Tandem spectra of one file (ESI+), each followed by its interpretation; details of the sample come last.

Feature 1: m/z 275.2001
81.0702 9 C6H9+
91.0542 11 C7H7+
93.0701 9 C7H9+
95.0860 10 C7H11+
105.0702 10 C8H9+
107.0855 8 C8H11+
119.0857 15 C9H11+
121.1007 11 C9H13+
131.0854 11 C10H11+
133.1015 12 C10H13+
145.1014 8 C11H13+
147.0806 8 C10H11O+
147.1173 11 C11H15+
155.0860 7
171.1167 8 C13H15+
173.0963 7 C12H13O+
211.1495 8 C16H19+ loss of C2H8O2
229.1585 28 C16H21O+ loss of C2H6O
229.1953 10 C17H25+ loss of CH2O2
239.1797 8 C18H23+ loss of 2 H2O
257.1900 13 C18H25O+ loss of H2O
275.2006 100 C18H27O2+ (precursor)
ID: The ion is C18H27O2+. RT = 245 s

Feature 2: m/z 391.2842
81.0701 50 C6H9+
89.9710 12
91.0543 14 C7H7+
93.0702 18 C7H9+
95.0858 20 C7H11+
105.0699 21 C8H9+
107.0854 16 C8H11+
119.0860 20 C9H11+
145.1017 47 C11H13+
147.1172 16 C11H15+
149.1329 13 C11H17+
159.1171 27 C12H15+
161.1334 17 C12H17+
173.1333 14 C13H17+
175.1487 16 C13H19+
205.1246 13
343.8878 13
354.2503 28
355.2643 100 C24H35O2+ loss of 2 H2O
372.2636 21
373.1984 88
373.2735 99 C24H37O3+ loss of H2O
ID: The ion is C24H39O4+. RT = 242 s

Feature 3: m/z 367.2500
81.0700 7 C6H9+
95.0856 7 C7H11+
105.0697 6 C8H9+
119.0856 7 C9H11+
131.0858 7 C10H11+
133.1011 6 C10H13+
143.0859 6 C11H11+
147.1165 13 C11H15+
157.1012 5 C12H13+
159.1170 14 C12H15+
163.1126 6 C11H15O+
173.1326 6 C13H17+
175.1116 12 C12H15O+
183.1166 6 C14H15+
253.1970 6
295.2063 22 C21H27O+ loss of H8O4
313.2151 17
331.1909 5
331.2275 100 C21H31O3+ loss of 2 H2O
332.2308 7
349.1993 5
367.2502 9 C21H35O5+ (precursor)
ID: Likely formula C21H34O5 ([M+H]+, ion C21H35O5+). RT = 245 s.
Candidates for C21H34O5 [M+H]+, with the chance of each: Cortolone, CC12CCC(O)CC1CCC1C2C(=O)CC2(C)C1CCC2(O)C(O)CO: 0.25 | CC12CC(=O)C3C(CCC4C(O)C(O)CCC43C)C1CCC2C(O)CO (in silico): 0.03 | none of these: 0.72

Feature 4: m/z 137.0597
53.9134 1
60.0464 1
67.0547 3 C5H7+ loss of C3H2O2
70.9423 1
71.9687 1
79.0545 4 C6H7+ loss of C2H2O2
81.0700 10 C6H9+ loss of C2O2
91.0544 1 C7H7+ loss of CH2O2
95.0490 1 C6H7O+ loss of C2H2O
95.0858 4
106.0417 1
109.0649 16 C7H9O+ loss of CO
109.1016 1
110.0971 1
111.9684 1
122.0367 1
137.0599 100 C8H9O2+ (precursor)
ID: The ion is C8H9O2+. RT = 244 s

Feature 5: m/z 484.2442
55.0548 4
83.0856 6 C6H11+
126.0914 8 C7H12NO+
152.0711 7 C8H10NO2+
180.1017 4 C10H14NO2+
271.1435 8 C16H19N2O2+
299.1390 4
331.1655 26 C18H23N2O4+
359.1607 100 C19H23N2O5+
360.1635 10
413.3067 4
484.2463 4 C26H34N3O6+ (precursor)
ID: The ion is C26H34N3O6+. RT = 244 s

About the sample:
Sample origin: Rattus norvegicus
Acquired on: Q Exactive
Preparation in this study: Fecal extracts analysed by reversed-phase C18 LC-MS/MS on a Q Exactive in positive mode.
Sample: setting: normal light-dark cycle; material: feces; treatment: control diet
Study: ONR Primary - Rat - fecal
Repository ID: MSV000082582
